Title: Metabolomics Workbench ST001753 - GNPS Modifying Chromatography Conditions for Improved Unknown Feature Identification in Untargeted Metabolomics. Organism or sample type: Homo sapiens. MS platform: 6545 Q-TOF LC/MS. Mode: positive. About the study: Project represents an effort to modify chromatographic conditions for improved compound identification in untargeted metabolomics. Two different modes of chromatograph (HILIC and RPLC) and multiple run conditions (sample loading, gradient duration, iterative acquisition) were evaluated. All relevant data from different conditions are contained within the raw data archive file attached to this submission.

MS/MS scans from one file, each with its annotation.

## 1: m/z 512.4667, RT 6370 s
TOP, above 50% of base peak	512.4664 [C31H62NO4+ precursor]
HIGH, 15-50%	85.0282 [C4H5O2+]
MID, 4-15%	60.0809 [C3H10N+] / 453.3938 [C28H53O4+ (C3H9N lost)]
LOW, below 4%	46.0651 [C2H8N+] / 57.0702 / 67.0545 / 71.0864 / 83.0851 / 97.1012 / 144.1001 / 184.0744 / 245.1504 / 247.1644 / 263.1600 / 271.1649 / 273.1813 / 431.3842 / 459.3836
Assignment: Lipid: CAR 24:0 (C31H61NO4, [M+H]+). The spectrum gives chain length, not branching or attachment site.

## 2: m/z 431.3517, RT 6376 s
TOP, above 50% of base peak	167.0693 [C9H11O3+] / 431.3510 [C28H47O3+ precursor]
HIGH, 15-50%	403.3559 [C27H47O2+ (CO lost)] / 413.3413 [C28H45O2+ (H2O lost)]
MID, 4-15%	43.0540 [C3H7+] / 55.0536 [C4H7+] / 57.0328 [C3H5O+] / 57.0698 [C4H9+] / 71.0858 [C5H11+] / 81.0695 [C6H9+] / 83.0497 [C5H7O+] / 83.0852 [C6H11+] / 85.1006 [C6H13+] / 97.0668 / 97.1001 [C7H13+] / 99.1180 / 119.0850 [C9H11+] / 121.1024 / 135.1175 [C10H15+] / 151.0753 [C9H11O2+] / 159.1187 / 165.0529 / 177.0897 [C11H13O2+] / 181.0836 / 189.1257 / 193.0834 / 203.1037 / 207.0998 / 217.1209 [C14H17O2+] / 235.1306 / 291.2284 / 311.2413 / 313.2530 [C22H33O+] / 319.2621 [C21H35O2+] / 395.3293 [C28H43O+ (2 H2O lost)] / 414.3398
Assignment: Composition C28H47O3+; not identified further.

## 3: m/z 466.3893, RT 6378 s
TOP, above 50% of base peak	403.3564 [C27H47O2+ (CH5NO2 lost)] / 413.3400 [C28H45O2+ (2 H2O + NH3 lost)] / 431.3501 [C28H47O3+ (H2O + NH3 lost)]
HIGH, 15-50%	81.0696 [C6H9+] / 389.3398 [C26H45O2+ (C2H7NO2 lost)] / 414.3436 / 449.3623 [C28H49O4+ (NH3 lost)]
MID, 4-15%	57.0694 [C4H9+] / 67.0549 [C5H7+] / 69.0700 [C5H9+] / 74.0959 / 79.0538 [C6H7+] / 83.0857 [C6H11+] / 95.0859 [C7H11+] / 97.0644 [C6H9O+] / 97.1008 [C7H13+] / 109.1004 [C8H13+] / 111.1162 [C8H15+] / 113.0953 [C7H13O+] / 119.0836 / 123.1172 [C9H15+] / 135.1169 [C10H15+] / 139.0746 [C8H11O2+] / 189.1620 / 219.2078 / 261.2541 / 279.2323 [C18H31O2+] / 303.2339 / 305.2469 [C20H33O2+] / 319.2623 [C21H35O2+] / 333.2769 [C22H37O2+] / 343.2633 / 385.3365 / 395.3312 [C28H43O+ (H9NO3 lost)] / 404.3573 / 432.3560
Assignment: Composition C28H52NO4+; not identified further.

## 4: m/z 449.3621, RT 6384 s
TOP, above 50% of base peak	389.3408 [C26H45O2+ (C2H4O2 lost)] / 413.3414 [C28H45O2+ (2 H2O lost)] / 449.3611 [C28H49O4+ precursor]
HIGH, 15-50%	387.3250 [C26H43O2+ (C2H6O2 lost)] / 403.3552 [C27H47O2+ (CH2O2 lost)] / 414.3427 / 431.3484
MID, 4-15%	67.0548 [C5H7+] / 69.0693 [C5H9+] / 81.0699 [C6H9+] / 95.0846 [C7H11+] / 109.1018 [C8H13+] / 111.1160 [C8H15+] / 121.0653 [C8H9O+] / 123.1156 [C9H15+] / 137.1309 / 161.1320 [C12H17+] / 163.1465 / 173.1329 [C13H17+] / 177.1621 / 223.1685 [C14H23O2+] / 257.2257 [C19H29+] / 277.2153 [C18H29O2+] / 279.2289 / 287.2357 [C20H31O+] / 301.2531 [C21H33O+] / 305.2441 / 315.2351 / 315.2632 / 317.2469 [C21H33O2+] / 319.2301 / 347.2949 [C23H39O2+] / 369.3122 / 385.3431 / 390.3446 / 395.3278
Assignment: Composition C28H49O4+; not identified further.

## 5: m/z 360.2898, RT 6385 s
TOP, above 50% of base peak	81.0697 [C6H9+]
HIGH, 15-50%	55.0470 / 67.0533 [C5H7+] / 69.0701 [C5H9+] / 79.0509 / 85.1017 [C6H13+] / 91.0540 [C7H7+] / 93.0701 [C7H9+] / 105.0708 / 109.1000 [C8H13+] / 119.0833 / 121.0991 / 122.0964 [C8H12N+] / 123.1177 / 131.0860 [C10H11+] / 145.0982 / 147.1168 [C11H15+] / 157.0996 / 159.1158 [C12H15+] / 173.1315 [C13H17+]
MID, 4-15%	58.0747 / 86.0953 [C5H12N+] / 95.0850 [C7H11+] / 101.0588 [C5H9O2+] / 107.0865 / 112.0476 / 133.0995 / 137.1295 / 146.1044 / 147.0764 / 161.1306 / 169.1004 [C13H13+] / 181.0969 / 210.1537 / 331.1286 / 343.2289
Assignment: Composition C23H38NO2+; not identified further.
Ranked candidates for C23H37NO2 [M+H]+: CC(=O)C1C(N(C)C)CC2C3CC=C4CC(O)CCC4(C)C3CCC21C: 0.23; Kurchaline, CC=C1C(O)CC2C3CC=C4CC(N(C)C)C(O)CC4(C)C3CCC12C: 0.04; something else: 0.73

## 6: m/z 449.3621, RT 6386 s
TOP, above 50% of base peak	389.3401 [C26H45O2+ (C2H4O2 lost)] / 413.3407 [C28H45O2+ (2 H2O lost)]
HIGH, 15-50%	107.0852 [C8H11+] / 387.3228 / 395.3297 [C28H43O+ (3 H2O lost)] / 403.3551 [C27H47O2+ (CH2O2 lost)] / 414.3462 / 431.3514 [C28H47O3+ (H2O lost)] / 449.3582 [C28H49O4+ precursor]
MID, 4-15%	57.0706 [C4H9+] / 67.0533 [C5H7+] / 71.0845 [C5H11+] / 81.0695 [C6H9+] / 83.0851 [C6H11+] / 93.0682 / 95.0856 [C7H11+] / 109.1019 [C8H13+] / 121.1006 [C9H13+] / 123.1170 [C9H15+] / 133.1005 [C10H13+] / 137.1302 / 147.1154 / 149.1313 [C11H17+] / 159.1150 / 163.1467 / 189.1632 [C14H21+] / 215.1805 / 245.1887 [C17H25O+] / 265.2138 / 269.1868 / 307.2585 / 369.3189 / 371.3291 [C26H43O+ (C2H6O3 lost)] / 385.3407 / 390.3486 [C26H46O2+•] / 396.3294
Assignment: Composition C28H49O4+; not identified further.

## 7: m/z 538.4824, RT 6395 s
TOP, above 50% of base peak	538.4816 [C33H64NO4+ precursor]
HIGH, 15-50%	85.0282 [C4H5O2+]
LOW, below 4%	46.0653 [C2H8N+] / 55.0543 [C4H7+] / 60.0814 [C3H10N+] / 69.0689 / 73.0643 / 95.0857 [C7H11+] / 97.1005 [C7H13+] / 121.1003 [C9H13+] / 125.1308 / 135.1146 / 139.1091 / 143.1069 / 144.1021 [C7H14NO2+] / 169.0837 / 211.1564 / 223.1695 [C14H23O2+] / 255.1543 / 260.1361 / 297.2022 / 353.2666 / 365.3052 / 377.3776 / 467.3864 / 479.4111 / 480.4032 / 485.3972 / 503.4085 / 520.4023 / 521.4250
Assignment: Level 3: CAR 26:1 | C33H63NO4 | [M+H]+. The chain is known only by its carbons and double bonds.

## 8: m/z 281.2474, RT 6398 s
TOP, above 50% of base peak	57.0702 [C4H9+] / 71.0859 [C5H11+] / 95.0856 [C7H11+]
HIGH, 15-50%	43.0546 [C3H7+] / 55.0543 [C4H7+] / 69.0700 [C5H9+] / 81.0698 [C6H9+] / 83.0853 [C6H11+] / 93.0697 [C7H9+] / 97.1013 [C7H13+] / 109.1007 [C8H13+] / 119.0857 [C9H11+]
MID, 4-15%	41.0386 [C3H5+] / 67.0545 [C5H7+] / 79.0536 [C6H7+] / 83.0492 [C5H7O+] / 85.0656 / 85.1015 [C6H13+] / 91.0550 / 97.0647 [C6H9O+] / 107.0859 [C8H11+] / 121.1010 [C9H13+] / 123.1160 [C9H15+] / 125.0962 [C8H13O+] / 133.1015 [C10H13+] / 137.1286 / 141.1246 / 147.1158 [C11H15+] / 150.0248 / 189.1626
LOW, below 4%	69.0342 / 111.1162 / 151.0341 / 153.1268 / 161.1339 / 163.1470
Assignment: Composition C18H33O2+; not identified further. Class: Fatty Acyls.

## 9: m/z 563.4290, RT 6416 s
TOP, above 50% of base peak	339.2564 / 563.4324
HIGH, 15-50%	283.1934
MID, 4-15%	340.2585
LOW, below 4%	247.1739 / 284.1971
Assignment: No confident match or formula.

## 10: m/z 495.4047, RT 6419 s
TOP, above 50% of base peak	83.0864 / 441.3729 [C30H49O2+ (3 H2O lost)] / 459.3815 [C30H51O3+ (2 H2O lost)] / 477.3925 [C30H53O4+ (H2O lost)]
HIGH, 15-50%	55.0546 [C4H7+] / 57.0706 [C4H9+] / 69.0708 / 71.0865 / 81.0706 [C6H9+] / 85.0286 [C4H5O2+] / 97.1018 [C7H13+] / 104.1076 / 109.1015 [C8H13+] / 111.1177 / 123.1161 [C9H15+] / 161.1326 [C12H17+] / 317.2461 / 319.2628 [C21H35O2+] / 417.3719 [C28H49O2+ (C2H6O3 lost)] / 423.3609 [C30H47O+ (H8O4 lost)] / 431.3895 [C29H51O2+ (CH2O2 + H2O lost)]
MID, 4-15%	121.1022 / 125.0969 / 129.0910 [C7H13O2+] / 135.1169 [C10H15+] / 147.1163 [C11H15+] / 149.1328 [C11H17+] / 159.1177 / 165.1284 / 177.1281 / 179.1455 / 193.1569 / 195.1357 / 305.2462 [C20H33O2+] / 333.2800 / 347.2917
Assignment: Composition C30H55O5+; not identified further.

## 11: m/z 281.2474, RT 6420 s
TOP, above 50% of base peak	55.0549 [C4H7+] / 57.0709 / 67.0549 [C5H7+] / 69.0705 [C5H9+] / 81.0704 [C6H9+] / 95.0861 [C7H11+] / 97.1020
HIGH, 15-50%	43.0551 [C3H7+] / 71.0868 / 83.0860 [C6H11+] / 85.1017 [C6H13+] / 93.0697 [C7H9+] / 109.1012 [C8H13+] / 123.1163 [C9H15+] / 133.1011 [C10H13+]
MID, 4-15%	71.0493 [C4H7O+] / 79.0542 [C6H7+] / 85.0656 / 91.0541 [C7H7+] / 97.0662 / 107.0865 / 121.0997 / 125.0969 / 135.1170 [C10H15+] / 137.0951 [C9H13O+] / 137.1318 [C10H17+] / 141.1274 [C9H17O+] / 147.1176 / 151.1126 / 151.1449 / 161.1318 / 163.1463 / 175.1471 / 179.1418 [C12H19O+] / 245.2247 [C18H29+ (2 H2O lost)]
LOW, below 4%	111.1116
Assignment: Composition C18H33O2+; not identified further. Class: Fatty Acyls.
Ranked candidates for C18H34O3 [M+H-H2O]+: 10-Oxooctadecanoic acid, CCCCCCCCC(=O)CCCCCCCCC(=O)O: 0.30; FA 18:1+1O, CCCCCCCCC1OC1CCCCCCCC(=O)O: 0.03; something else: 0.67

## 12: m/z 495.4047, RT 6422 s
TOP, above 50% of base peak	441.3714 [C30H49O2+ (3 H2O lost)] / 459.3816 [C30H51O3+ (2 H2O lost)] / 477.3921 [C30H53O4+ (H2O lost)]
HIGH, 15-50%	55.0548 [C4H7+] / 57.0694 [C4H9+] / 69.0699 [C5H9+] / 71.0852 [C5H11+] / 81.0699 [C6H9+] / 83.0860 [C6H11+] / 85.0286 [C4H5O2+] / 85.1011 [C6H13+] / 95.0860 [C7H11+] / 97.1008 [C7H13+] / 104.1071 / 109.1016 [C8H13+] / 111.1175 [C8H15+] / 123.1162 [C9H15+] / 135.1160 [C10H15+] / 147.1163 [C11H15+] / 153.1272 [C10H17O+] / 161.1306 / 165.1269 [C11H17O+] / 175.1457 / 179.1414 / 184.0747 / 189.1619 / 263.2371 [C18H31O+] / 317.2474 / 335.2567 [C21H35O3+] / 417.3700 [C28H49O2+ (C2H6O3 lost)] / 423.3611 [C30H47O+ (H8O4 lost)] / 431.3867 [C29H51O2+ (CH2O2 + H2O lost)] / 442.3756
MID, 4-15%	107.0843 [C8H11+] / 119.0863 / 187.1472 [C14H19+]
Assignment: Ion formula probably C30H55O5+.

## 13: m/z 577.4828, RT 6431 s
TOP, above 50% of base peak	577.4819 [C36H65O5+ precursor]
HIGH, 15-50%	147.1166 [C11H15+] / 165.1272 [C11H17O+]
MID, 4-15%	69.0705 [C5H9+] / 81.0701 [C6H9+] / 83.0858 [C6H11+] / 97.1012 [C7H13+] / 111.1163 [C8H15+] / 123.1165 [C9H15+] / 183.1367 [C11H19O2+] / 211.1325 [C12H19O3+] / 245.2251 [C18H29+] / 263.2365 [C18H31O+] / 279.2310 [C18H31O2+] / 559.4707 [C36H63O4+ (H2O lost)]
LOW, below 4%	55.0552 / 57.0701 [C4H9+] / 67.0544 [C5H7+] / 95.0852 [C7H11+] / 99.0803 [C6H11O+] / 105.0712 / 107.0848 [C8H11+] / 109.1008 [C8H13+] / 119.0854 [C9H11+] / 121.1005 [C9H13+] / 125.1324 [C9H17+] / 133.1011 [C10H13+] / 139.1117 [C9H15O+] / 149.1320 [C11H17+] / 151.1127 / 161.1330 [C12H17+] / 175.1475 [C13H19+] / 179.1423 [C12H19O+] / 189.1633 [C14H21+] / 349.3466 [C24H45O+] / 541.4591 [C36H61O3+ (2 H2O lost)]
Assignment: Ion formula probably C36H65O5+.

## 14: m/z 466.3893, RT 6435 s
TOP, above 50% of base peak	413.3404 [C28H45O2+ (2 H2O + NH3 lost)] / 431.3511 [C28H47O3+ (H2O + NH3 lost)]
HIGH, 15-50%	95.0844 [C7H11+] / 279.2303 [C18H31O2+] / 389.3409 [C26H45O2+ (C2H7NO2 lost)] / 403.3549 [C27H47O2+ (CH5NO2 lost)] / 449.3601 [C28H49O4+ (NH3 lost)] / 466.3930 [C28H52NO4+ precursor]
MID, 4-15%	55.0545 [C4H7+] / 57.0702 [C4H9+] / 67.0543 [C5H7+] / 69.0698 [C5H9+] / 81.0700 [C6H9+] / 85.1014 [C6H13+] / 97.1005 [C7H13+] / 107.0847 [C8H11+] / 109.1003 [C8H13+] / 121.0635 / 123.1155 / 133.1014 [C10H13+] / 135.1170 [C10H15+] / 137.1324 [C10H17+] / 161.1298 / 175.1473 [C13H19+] / 185.1313 [C14H17+] / 189.1615 / 221.2264 [C16H29+] / 287.2365 / 289.2153 / 305.2473 [C20H33O2+] / 315.2289 / 329.2490 / 395.3302 [C28H43O+ (H9NO3 lost)] / 404.3573 / 414.3431 / 432.3543
Assignment: C28H52NO4+; most likely C28H48O4 as [M+NH4]+. No structure assigned.

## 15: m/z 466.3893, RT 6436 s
TOP, above 50% of base peak	403.3551 [C27H47O2+ (CH5NO2 lost)] / 413.3393 [C28H45O2+ (2 H2O + NH3 lost)]
HIGH, 15-50%	81.0699 [C6H9+] / 389.3406 [C26H45O2+ (C2H7NO2 lost)] / 395.3307 [C28H43O+ (H9NO3 lost)] / 431.3497 [C28H47O3+ (H2O + NH3 lost)] / 449.3591 / 466.3937
MID, 4-15%	67.0540 [C5H7+] / 69.0702 [C5H9+] / 79.0541 [C6H7+] / 83.0860 [C6H11+] / 95.0859 [C7H11+] / 97.1016 [C7H13+] / 109.1001 [C8H13+] / 121.1009 [C9H13+] / 123.1168 [C9H15+] / 137.1329 [C10H17+] / 145.0987 / 173.1324 [C13H17+] / 177.1262 [C12H17O+] / 189.1634 [C14H21+] / 191.1408 / 207.1722 / 209.1522 [C13H21O2+] / 243.2083 / 277.2141 / 279.2308 [C18H31O2+] / 289.2166 / 305.2446 / 307.2275 [C19H31O3+] / 311.2339 / 329.2433 / 385.3454 [C27H45O+ (CH7NO3 lost)] / 414.3421 / 432.3564
Assignment: Composition C28H52NO4+; not identified further.

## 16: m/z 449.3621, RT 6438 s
TOP, above 50% of base peak	413.3405 [C28H45O2+ (2 H2O lost)] / 431.3511 [C28H47O3+ (H2O lost)] / 449.3589 [C28H49O4+ precursor]
HIGH, 15-50%	95.0854 [C7H11+] / 109.1019 / 389.3409 [C26H45O2+ (C2H4O2 lost)] / 395.3317 [C28H43O+ (3 H2O lost)] / 403.3573 [C27H47O2+ (CH2O2 lost)]
MID, 4-15%	57.0695 [C4H9+] / 67.0548 [C5H7+] / 81.0699 [C6H9+] / 83.0872 / 93.0696 [C7H9+] / 97.1017 [C7H13+] / 111.1159 [C8H15+] / 121.1018 [C9H13+] / 123.1173 [C9H15+] / 145.1027 / 163.1464 / 185.1299 / 189.1628 [C14H21+] / 221.1523 [C14H21O2+] / 229.1933 / 237.1845 [C15H25O2+] / 279.2305 [C18H31O2+] / 293.2471 [C19H33O2+] / 301.2459 / 305.2411 / 319.2552 / 329.2386 / 343.2595 / 377.3135 / 385.3425 / 387.3230 [C26H43O2+ (C2H6O2 lost)] / 414.3421 / 432.3571
Assignment: Ion formula probably C28H49O4+.

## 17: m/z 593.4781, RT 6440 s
TOP, above 50% of base peak	279.2306 [C18H31O2+] / 557.4556 [C36H61O4+ (2 H2O lost)] / 575.4658 [C36H63O5+ (H2O lost)]
HIGH, 15-50%	81.0701 [C6H9+] / 95.0855 [C7H11+] / 123.1163 [C9H15+] / 139.1121 [C9H15O+] / 185.1170 [C10H17O3+] / 277.2155 [C18H29O2+] / 389.3397 [C26H45O2+] / 403.3549 [C27H47O2+] / 435.3452 [C27H47O4+] / 539.4434 [C36H59O3+ (3 H2O lost)]
MID, 4-15%	67.0547 [C5H7+] / 69.0700 [C5H9+] / 83.0857 [C6H11+] / 97.1007 [C7H13+] / 109.1013 [C8H13+] / 121.1008 [C9H13+] / 125.0961 [C8H13O+] / 137.1323 [C10H17+] / 167.1064 [C10H15O2+] / 261.2193 / 265.2161 [C17H29O2+] / 291.2303 [C19H31O2+] / 293.2473 [C19H33O2+] / 295.2265 [C18H31O3+] / 305.2456 [C20H33O2+] / 373.3439 [C26H45O+] / 391.3591 / 401.3422 [C27H45O2+] / 461.3611 [C29H49O4+] / 463.3412 [C28H47O5+] / 521.4335 [C36H57O2+ (H8O4 lost)] / 558.4552 / 576.4703
Assignment: Ion formula probably C36H65O6+.

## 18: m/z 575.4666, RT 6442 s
TOP, above 50% of base peak	279.2313 [C18H31O2+] / 557.4551 [C36H61O4+ (H2O lost)] / 575.4634 [C36H63O5+ precursor]
HIGH, 15-50%	81.0700 [C6H9+] / 95.0858 [C7H11+] / 121.1012 [C9H13+] / 123.1173 [C9H15+] / 137.1323 [C10H17+] / 139.1113 [C9H15O+] / 185.1165 [C10H17O3+] / 305.2455 [C20H33O2+] / 373.3467 [C26H45O+] / 389.3393 [C26H45O2+] / 435.3442 [C27H47O4+] / 539.4438 [C36H59O3+ (2 H2O lost)]
MID, 4-15%	55.0548 [C4H7+] / 67.0552 / 69.0702 [C5H9+] / 83.0862 [C6H11+] / 109.1008 [C8H13+] / 135.1161 [C10H15+] / 149.0956 [C10H13O+] / 151.1478 [C11H19+] / 171.1014 [C9H15O3+] / 173.1316 [C13H17+] / 209.1523 [C13H21O2+] / 223.1697 [C14H23O2+] / 261.2208 [C18H29O+] / 277.2158 [C18H29O2+] / 280.2342 / 291.2330 / 293.2446 / 403.3562 [C27H47O2+] / 461.3588 / 521.4354 [C36H57O2+ (3 H2O lost)] / 558.4559
Assignment: Ion formula probably C36H63O5+. Another ion of the same compound would help confirm this.
